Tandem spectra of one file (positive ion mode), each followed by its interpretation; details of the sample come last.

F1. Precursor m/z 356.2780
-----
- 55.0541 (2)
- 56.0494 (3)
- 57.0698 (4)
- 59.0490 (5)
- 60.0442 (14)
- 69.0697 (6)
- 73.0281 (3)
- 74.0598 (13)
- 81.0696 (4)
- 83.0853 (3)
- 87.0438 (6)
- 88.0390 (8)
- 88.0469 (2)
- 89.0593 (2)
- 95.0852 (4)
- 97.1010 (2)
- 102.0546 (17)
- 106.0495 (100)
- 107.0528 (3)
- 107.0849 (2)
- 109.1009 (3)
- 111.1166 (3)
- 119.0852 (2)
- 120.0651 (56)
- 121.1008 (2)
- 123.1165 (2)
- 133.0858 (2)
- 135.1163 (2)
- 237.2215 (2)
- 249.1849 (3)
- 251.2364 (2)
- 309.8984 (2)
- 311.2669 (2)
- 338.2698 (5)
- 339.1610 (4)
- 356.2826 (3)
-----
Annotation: Composition C20H38NO4+; not identified further. Likely class: Carboxylic acids and derivatives. Observed at 31.1 min.
Fragment ions: 59.0490 C3H7O+ | 60.0442 C2H6NO+ | 69.0697 C5H9+ | 74.0598 C3H8NO+ | 81.0696 C6H9+ | 87.0438 C4H7O2+ | 88.0390 C3H6NO2+ | 95.0852 C7H11+ | 102.0546 C4H8NO2+ | 106.0495 C3H8NO3+ | 120.0651 C4H10NO3+

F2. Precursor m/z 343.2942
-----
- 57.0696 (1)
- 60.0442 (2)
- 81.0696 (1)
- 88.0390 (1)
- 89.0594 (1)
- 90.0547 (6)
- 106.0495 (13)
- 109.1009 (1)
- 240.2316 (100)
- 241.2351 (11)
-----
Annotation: Composition C19H39N2O3+; not identified further. Likely class: Carboxylic acids and derivatives. Observed at 31.5 min.
Fragment ions: 90.0547 C3H8NO2+ | 106.0495 C3H8NO3+ | 240.2316 C15H30NO+ (loss of C4H9NO2)

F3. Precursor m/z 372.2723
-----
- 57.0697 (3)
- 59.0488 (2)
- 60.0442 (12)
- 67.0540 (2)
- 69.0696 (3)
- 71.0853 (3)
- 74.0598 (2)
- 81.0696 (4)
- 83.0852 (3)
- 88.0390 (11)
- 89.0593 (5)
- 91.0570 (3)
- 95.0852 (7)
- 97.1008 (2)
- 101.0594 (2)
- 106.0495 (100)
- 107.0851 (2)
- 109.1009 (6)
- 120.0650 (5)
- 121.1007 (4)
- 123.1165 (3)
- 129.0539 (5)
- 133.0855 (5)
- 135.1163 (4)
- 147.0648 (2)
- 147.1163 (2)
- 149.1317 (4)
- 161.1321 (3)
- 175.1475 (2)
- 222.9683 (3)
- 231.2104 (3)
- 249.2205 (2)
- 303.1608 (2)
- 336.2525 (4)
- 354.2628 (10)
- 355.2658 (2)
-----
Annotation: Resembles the [M+H]+ spectrum of 3-hydroxyhexadecanoyl serine (CCCCCCCCCCCCCC(O)CC(=O)NC(CO)C(=O)O, m/z 360.2744); the precursor differs by +C. So [M+H]+ of C20H37NO5. Treat the relationship as a lead only. Observed at 29.7 min.
Fragment ions: 57.0697 C4H9+ | 60.0442 C2H6NO+ | 67.0540 C5H7+ | 69.0696 C5H9+ | 71.0853 C5H11+ | 81.0696 C6H9+ | 83.0852 C6H11+ | 88.0390 C3H6NO2+ | 95.0852 C7H11+ | 97.1008 C7H13+ | 106.0495 C3H8NO3+ | 107.0851 C8H11+ | 109.1009 C8H13+ | 121.1007 C9H13+ | 123.1165 C9H15+ | 135.1163 C10H15+ | 147.1163 C11H15+ | 149.1317 C11H17+ | 161.1321 C12H17+ | 175.1475 C13H19+ (loss of C7H19NO5) | 231.2104 C17H27+ (loss of C3H11NO5) | 249.2205 C17H29O+ (loss of C3H9NO4) | 336.2525 C20H34NO3+ (loss of 2 H2O) | 354.2628 C20H36NO4+ (loss of H2O)

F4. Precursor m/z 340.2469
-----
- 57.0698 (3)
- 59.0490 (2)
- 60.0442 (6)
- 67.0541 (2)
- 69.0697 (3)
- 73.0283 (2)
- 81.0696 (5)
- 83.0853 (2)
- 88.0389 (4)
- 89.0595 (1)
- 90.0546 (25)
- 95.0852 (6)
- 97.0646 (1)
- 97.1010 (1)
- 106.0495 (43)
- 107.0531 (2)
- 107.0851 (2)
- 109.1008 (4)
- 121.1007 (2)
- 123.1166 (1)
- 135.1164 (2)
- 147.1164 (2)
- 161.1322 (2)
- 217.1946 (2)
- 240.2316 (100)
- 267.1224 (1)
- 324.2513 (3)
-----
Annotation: C19H34NO4+; most likely C19H33NO4 as [M+H]+. No structure assigned. Observed at 31.6 min.
Fragment ions: 60.0442 C2H6NO+ | 81.0696 C6H9+ | 90.0546 C3H8NO2+ | 95.0852 C7H11+ | 106.0495 C3H8NO3+ | 240.2316 C15H30NO+ (loss of C4H4O3)

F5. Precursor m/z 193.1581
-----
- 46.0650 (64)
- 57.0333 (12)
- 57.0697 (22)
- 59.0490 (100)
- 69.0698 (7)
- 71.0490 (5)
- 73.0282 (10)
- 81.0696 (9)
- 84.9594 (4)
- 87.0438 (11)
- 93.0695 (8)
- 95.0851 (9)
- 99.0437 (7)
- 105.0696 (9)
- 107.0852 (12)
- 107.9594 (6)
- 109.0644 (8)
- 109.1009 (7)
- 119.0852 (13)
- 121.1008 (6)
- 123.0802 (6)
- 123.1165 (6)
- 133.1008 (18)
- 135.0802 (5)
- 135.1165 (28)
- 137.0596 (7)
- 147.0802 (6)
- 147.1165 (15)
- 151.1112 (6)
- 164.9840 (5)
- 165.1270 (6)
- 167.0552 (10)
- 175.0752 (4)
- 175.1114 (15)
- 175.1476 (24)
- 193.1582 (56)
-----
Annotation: Composition C13H21O+; not identified further. Observed at 31.8 min.
Fragment ions: 57.0333 C3H5O+ (loss of C10H16) | 57.0697 C4H9+ (loss of C9H12O) | 59.0490 C3H7O+ (loss of C10H14) | 69.0698 C5H9+ (loss of C8H12O) | 71.0490 C4H7O+ (loss of C9H14) | 81.0696 C6H9+ (loss of C7H12O) | 93.0695 C7H9+ (loss of C6H12O) | 95.0851 C7H11+ (loss of C6H10O) | 105.0696 C8H9+ (loss of C5H12O) | 107.0852 C8H11+ (loss of C5H10O) | 109.0644 C7H9O+ (loss of C6H12) | 109.1009 C8H13+ (loss of C5H8O) | 119.0852 C9H11+ (loss of C4H10O) | 121.1008 C9H13+ (loss of C4H8O) | 123.0802 C8H11O+ (loss of C5H10) | 123.1165 C9H15+ (loss of C4H6O) | 135.0802 C9H11O+ (loss of C4H10) | 135.1165 C10H15+ (loss of C3H6O) | 147.1165 C11H15+ (loss of C2H6O) | 151.1112 C10H15O+ (loss of C3H6) | 165.1270 C11H17O+ (loss of C2H4) | 175.1476 C13H19+ (loss of H2O) | 193.1582 C13H21O+ (precursor)

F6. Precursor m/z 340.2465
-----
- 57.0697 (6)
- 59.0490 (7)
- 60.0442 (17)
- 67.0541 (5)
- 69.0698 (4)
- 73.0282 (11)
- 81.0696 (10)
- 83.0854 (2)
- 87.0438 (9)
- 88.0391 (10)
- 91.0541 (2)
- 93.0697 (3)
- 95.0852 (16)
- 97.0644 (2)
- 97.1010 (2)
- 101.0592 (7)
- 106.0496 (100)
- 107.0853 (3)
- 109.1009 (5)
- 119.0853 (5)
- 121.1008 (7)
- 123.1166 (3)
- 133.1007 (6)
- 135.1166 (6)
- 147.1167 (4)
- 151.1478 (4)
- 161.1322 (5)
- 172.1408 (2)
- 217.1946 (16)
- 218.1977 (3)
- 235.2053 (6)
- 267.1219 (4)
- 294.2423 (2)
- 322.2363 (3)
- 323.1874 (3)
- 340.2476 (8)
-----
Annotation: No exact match. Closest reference: FA 16:2 amide of alanine ([M+H]+ 324.2533), shifted by +15.9949 (+O). Ion C19H34NO4+, neutral C19H33NO4. Most simply an extra oxygen (hydroxylated or oxidized form), position undetermined. Treat the relationship as a lead only. Observed at 30.4 min.
Fragment ions: 57.0697 C4H9+ | 67.0541 C5H7+ | 69.0698 C5H9+ | 81.0696 C6H9+ | 83.0854 C6H11+ | 91.0541 C7H7+ | 93.0697 C7H9+ | 95.0852 C7H11+ | 97.0644 C6H9O+ | 97.1010 C7H13+ | 106.0496 C3H8NO3+ | 107.0853 C8H11+ | 109.1009 C8H13+ | 119.0853 C9H11+ | 121.1008 C9H13+ | 123.1166 C9H15+ | 135.1166 C10H15+ | 147.1167 C11H15+ (loss of C8H19NO4) | 151.1478 C11H19+ (loss of C8H15NO4) | 161.1322 C12H17+ (loss of C7H17NO4) | 217.1946 C16H25+ (loss of C3H9NO4) | 235.2053 C16H27O+ (loss of C3H7NO3) | 294.2423 C18H32NO2+ (loss of CH2O2) | 340.2476 C19H34NO4+ (precursor)

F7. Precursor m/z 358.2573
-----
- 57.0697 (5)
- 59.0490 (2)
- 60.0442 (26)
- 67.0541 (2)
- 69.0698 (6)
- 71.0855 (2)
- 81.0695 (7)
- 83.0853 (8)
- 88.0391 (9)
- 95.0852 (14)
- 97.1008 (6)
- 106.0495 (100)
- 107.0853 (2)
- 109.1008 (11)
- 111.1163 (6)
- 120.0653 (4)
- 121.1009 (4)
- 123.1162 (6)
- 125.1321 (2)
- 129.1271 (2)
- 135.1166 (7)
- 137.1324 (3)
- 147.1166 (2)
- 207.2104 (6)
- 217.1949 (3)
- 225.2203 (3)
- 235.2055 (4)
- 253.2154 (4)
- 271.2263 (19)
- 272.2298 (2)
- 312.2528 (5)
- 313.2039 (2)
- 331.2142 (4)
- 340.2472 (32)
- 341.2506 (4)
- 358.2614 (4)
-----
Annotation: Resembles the [M+H-H2O]+ spectrum of 3-hydroxyhexadecanoyl serine (CCCCCCCCCCCCCC(O)CC(=O)NC(CO)C(=O)O, m/z 342.2639); the precursor differs by +O. That gives C19H36NO5+. Most simply an extra oxygen (hydroxylated or oxidized form), position undetermined. The scaffold is a hypothesis. Observed at 28.8 min.
Fragment ions: 57.0697 C4H9+ | 59.0490 C3H7O+ | 60.0442 C2H6NO+ | 67.0541 C5H7+ | 69.0698 C5H9+ | 71.0855 C5H11+ | 81.0695 C6H9+ | 83.0853 C6H11+ | 88.0391 C3H6NO2+ | 95.0852 C7H11+ | 97.1008 C7H13+ | 106.0495 C3H8NO3+ | 107.0853 C8H11+ | 109.1008 C8H13+ | 111.1163 C8H15+ | 121.1009 C9H13+ | 123.1162 C9H15+ | 125.1321 C9H17+ | 135.1166 C10H15+ | 137.1324 C10H17+ | 235.2055 C16H27O+ (loss of C3H9NO4) | 253.2154 C16H29O2+ (loss of C3H7NO3) | 312.2528 C18H34NO3+ (loss of CH2O2) | 340.2472 C19H34NO4+ (loss of H2O) | 358.2614 C19H36NO5+ (precursor)

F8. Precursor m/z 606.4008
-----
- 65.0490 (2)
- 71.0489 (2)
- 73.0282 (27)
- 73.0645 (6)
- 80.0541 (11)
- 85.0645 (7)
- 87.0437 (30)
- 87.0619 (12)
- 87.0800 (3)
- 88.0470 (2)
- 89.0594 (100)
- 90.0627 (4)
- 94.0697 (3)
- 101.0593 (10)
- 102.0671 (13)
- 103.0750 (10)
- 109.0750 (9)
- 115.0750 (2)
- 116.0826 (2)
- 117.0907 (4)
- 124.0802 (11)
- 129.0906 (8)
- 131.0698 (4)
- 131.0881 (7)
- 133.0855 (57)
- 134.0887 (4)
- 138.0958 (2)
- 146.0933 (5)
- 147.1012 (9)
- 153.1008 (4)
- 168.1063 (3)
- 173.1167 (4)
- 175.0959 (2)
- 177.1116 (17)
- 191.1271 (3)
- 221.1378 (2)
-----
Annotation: C27H60NO13+; most likely C27H56O13 as [M+NH4]+. No structure assigned. Likely class: Organooxygen compounds. Observed at 31.4 min.
Fragment ions: 73.0282 C3H5O2+ | 73.0645 C4H9O+ | 85.0645 C5H9O+ | 87.0437 C4H7O2+ | 89.0594 C4H9O2+ | 101.0593 C5H9O2+ | 103.0750 C5H11O2+ | 117.0907 C6H13O2+ | 129.0906 C7H13O2+ | 147.1012 C7H15O3+ | 177.1116 C8H17O4+

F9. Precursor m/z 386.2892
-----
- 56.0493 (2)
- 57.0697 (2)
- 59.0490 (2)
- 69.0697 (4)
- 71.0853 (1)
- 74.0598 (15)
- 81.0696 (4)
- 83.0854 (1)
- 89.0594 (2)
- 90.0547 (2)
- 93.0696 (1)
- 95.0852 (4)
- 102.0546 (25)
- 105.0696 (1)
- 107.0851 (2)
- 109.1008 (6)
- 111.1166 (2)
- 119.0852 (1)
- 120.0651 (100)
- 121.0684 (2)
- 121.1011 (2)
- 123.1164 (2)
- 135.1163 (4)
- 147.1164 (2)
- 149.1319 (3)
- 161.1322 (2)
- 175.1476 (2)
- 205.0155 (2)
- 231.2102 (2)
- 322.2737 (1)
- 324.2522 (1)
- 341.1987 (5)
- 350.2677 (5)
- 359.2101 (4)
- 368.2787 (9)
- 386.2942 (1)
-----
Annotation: Level 3: related to the [M+H]+ ion of 3-hydroxyhexadecanoyl homoserine, CCCCCCCCCCCCCC(O)CC(=O)NC(CCO)C(=O)O, with +C (+12.0000 Da). Formula C21H39NO5, [M+H]+. The formula is firmer than the structure. Observed at 30.9 min.
Fragment ions: 56.0493 C3H6N+ | 57.0697 C4H9+ | 69.0697 C5H9+ | 71.0853 C5H11+ | 74.0598 C3H8NO+ | 81.0696 C6H9+ | 83.0854 C6H11+ | 93.0696 C7H9+ | 95.0852 C7H11+ | 102.0546 C4H8NO2+ | 105.0696 C8H9+ | 107.0851 C8H11+ | 109.1008 C8H13+ | 111.1166 C8H15+ | 119.0852 C9H11+ | 120.0651 C4H10NO3+ | 121.1011 C9H13+ | 123.1164 C9H15+ | 135.1163 C10H15+ | 147.1164 C11H15+ | 149.1319 C11H17+ | 161.1322 C12H17+ | 322.2737 C20H36NO2+ (loss of CH2O2 + H2O) | 350.2677 C21H36NO3+ (loss of 2 H2O) | 368.2787 C21H38NO4+ (loss of H2O)

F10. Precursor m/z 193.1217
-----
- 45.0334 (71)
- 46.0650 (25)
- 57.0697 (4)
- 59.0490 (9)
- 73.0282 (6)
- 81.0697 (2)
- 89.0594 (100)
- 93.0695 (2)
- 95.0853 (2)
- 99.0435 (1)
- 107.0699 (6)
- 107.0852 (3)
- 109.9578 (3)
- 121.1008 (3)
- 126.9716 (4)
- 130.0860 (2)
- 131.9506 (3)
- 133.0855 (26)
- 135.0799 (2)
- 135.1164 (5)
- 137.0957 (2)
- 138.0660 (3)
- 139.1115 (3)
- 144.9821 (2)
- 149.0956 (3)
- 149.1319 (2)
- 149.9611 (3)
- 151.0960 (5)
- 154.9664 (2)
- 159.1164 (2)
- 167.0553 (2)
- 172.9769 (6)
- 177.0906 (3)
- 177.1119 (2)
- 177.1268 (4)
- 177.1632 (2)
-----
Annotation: Composition C12H17O2+; not identified further. Possibly formed in the source. Observed at 31.6 min.
Fragment ions: 45.0334 C2H5O+ (loss of C10H12O) | 59.0490 C3H7O+ (loss of C9H10O) | 73.0282 C3H5O2+ (loss of C9H12) | 135.1164 C10H15+ (loss of C2H2O2)

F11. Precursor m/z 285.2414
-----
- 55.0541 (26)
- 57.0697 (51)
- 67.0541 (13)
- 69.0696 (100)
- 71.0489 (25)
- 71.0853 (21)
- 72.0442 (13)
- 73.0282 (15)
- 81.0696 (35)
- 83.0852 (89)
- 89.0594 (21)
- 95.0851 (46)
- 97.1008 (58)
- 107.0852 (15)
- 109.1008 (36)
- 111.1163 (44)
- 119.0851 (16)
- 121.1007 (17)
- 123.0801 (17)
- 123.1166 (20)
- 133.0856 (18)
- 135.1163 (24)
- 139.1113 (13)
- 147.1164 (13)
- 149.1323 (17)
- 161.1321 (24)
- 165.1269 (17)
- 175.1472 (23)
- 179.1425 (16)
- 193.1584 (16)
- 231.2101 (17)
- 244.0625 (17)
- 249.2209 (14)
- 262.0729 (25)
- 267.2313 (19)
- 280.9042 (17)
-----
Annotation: Composition C17H33O3+; not identified further. Observed at 30.1 min.
Fragment ions: 55.0541 C4H7+ | 57.0697 C4H9+ | 67.0541 C5H7+ | 69.0696 C5H9+ | 71.0489 C4H7O+ | 71.0853 C5H11+ | 73.0282 C3H5O2+ | 81.0696 C6H9+ | 83.0852 C6H11+ | 95.0851 C7H11+ (loss of C10H22O3) | 97.1008 C7H13+ (loss of C10H20O3) | 107.0852 C8H11+ (loss of C9H22O3) | 109.1008 C8H13+ (loss of C9H20O3) | 111.1163 C8H15+ (loss of C9H18O3) | 119.0851 C9H11+ (loss of C8H22O3) | 121.1007 C9H13+ (loss of C8H20O3) | 123.0801 C8H11O+ (loss of C9H22O2) | 123.1166 C9H15+ (loss of C8H18O3) | 135.1163 C10H15+ (loss of C7H18O3) | 139.1113 C9H15O+ (loss of C8H18O2) | 147.1164 C11H15+ (loss of C6H18O3) | 149.1323 C11H17+ (loss of C6H16O3) | 231.2101 C17H27+ (loss of 3 H2O) | 249.2209 C17H29O+ (loss of 2 H2O) | 267.2313 C17H31O2+ (loss of H2O)

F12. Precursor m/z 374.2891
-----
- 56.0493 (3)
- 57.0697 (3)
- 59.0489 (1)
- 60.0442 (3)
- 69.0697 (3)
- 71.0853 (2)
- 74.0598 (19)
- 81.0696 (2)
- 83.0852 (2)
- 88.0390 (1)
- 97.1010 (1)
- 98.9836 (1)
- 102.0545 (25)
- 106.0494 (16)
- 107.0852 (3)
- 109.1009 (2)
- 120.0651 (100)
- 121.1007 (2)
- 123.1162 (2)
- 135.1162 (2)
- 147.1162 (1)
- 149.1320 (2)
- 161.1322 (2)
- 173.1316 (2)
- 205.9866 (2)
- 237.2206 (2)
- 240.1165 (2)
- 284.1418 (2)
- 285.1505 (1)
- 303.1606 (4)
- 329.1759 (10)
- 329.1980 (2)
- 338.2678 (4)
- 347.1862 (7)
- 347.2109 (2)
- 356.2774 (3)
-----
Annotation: C20H40NO5+; most likely C20H39NO5 as [M+H]+. No structure assigned. Likely class: Carboxylic acids and derivatives. Observed at 30.2 min.
Fragment ions: 74.0598 C3H8NO+ | 102.0545 C4H8NO2+ | 106.0494 C3H8NO3+ | 120.0651 C4H10NO3+

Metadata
Organism: Archangium primigenium
Instrument: Orbitrap Fusion
Method: Orbitrap Fusion
Study: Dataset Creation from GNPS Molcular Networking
